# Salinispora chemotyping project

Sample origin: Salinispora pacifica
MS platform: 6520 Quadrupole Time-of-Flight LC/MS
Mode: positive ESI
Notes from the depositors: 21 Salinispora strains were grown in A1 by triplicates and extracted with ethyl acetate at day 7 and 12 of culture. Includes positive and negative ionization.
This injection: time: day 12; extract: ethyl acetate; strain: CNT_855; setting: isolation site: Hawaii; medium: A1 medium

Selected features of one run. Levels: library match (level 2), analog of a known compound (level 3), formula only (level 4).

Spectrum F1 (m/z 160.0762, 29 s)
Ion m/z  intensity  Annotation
130.066  100  C9H8N+ (loss of CH2O)
103.053  38  C8H7+ (loss of C2H3NO)
102.044  27
117.057  22  C8H7N+•
115.063  11
Call: C10H10NO+; most likely C10H9NO as [M+H]+. No structure assigned.
Chance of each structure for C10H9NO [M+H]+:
  Indole-3-acetaldehyde, O=CCc1c[nH]c2ccccc12 (0.11)
  something else (0.89)

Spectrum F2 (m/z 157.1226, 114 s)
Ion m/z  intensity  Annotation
157.122  100  C9H17O2+ precursor
139.111  17  C9H15O+ (loss of H2O)
101.059  15  C5H9O2+ (loss of C4H8)
140.115  13
121.098  3
121.116  1
140.150  1
115.074  1  C6H11O2+ (loss of C3H6)
Call: C9H17O2+; most likely C9H16O2 as [M+H]+. No structure assigned.
Chance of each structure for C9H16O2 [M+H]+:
  Delta-nonalactone, CCCCC1CCCC(=O)O1 (0.42)
  -Nonanolactone, CCCCCC1CCC(=O)O1 (0.11)
  Isobutyl angelate, CC=C(C)C(=O)OCC(C)C (0.10)
  something else (0.37)

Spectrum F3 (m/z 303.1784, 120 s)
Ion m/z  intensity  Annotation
195.099  100  C9H13N3O2+•
165.088  27  C6H9N6+
271.151  12  C10H19N6O3+ (loss of CH4O)
196.103  6
Call: [M]+ of C11H23N6O4; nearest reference COCN(COC)c1nc(N)nc(N(COC)COC)[nH+]1, or a close isomer.

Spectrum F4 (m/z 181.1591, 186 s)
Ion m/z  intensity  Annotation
139.110  100  C9H15O+ (loss of C3H6)
163.148  90  C12H19+ (loss of H2O)
105.067  73
121.099  56
109.085  46
107.084  32  C8H11+ (loss of C4H10O)
123.118  31
107.099  11
Call: C12H21O+; most likely C12H20O as [M+H]+. No structure assigned.
Chance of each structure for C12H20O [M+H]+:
  Quinceoxepane, C=C(C)C=CC1CC(C)CCCO1 (0.17)
  3,3,5-trimethyl-5-prop-2-enylcyclohexan-1-one, C=CCC1(C)CC(=O)CC(C)(C)C1 (0.08)
  3,5,5-trimethyl-1-prop-2-enylcyclohex-2-en-1-ol, C=CCC1(O)C=C(C)CC(C)(C)C1 (0.06)
  something else (0.69)
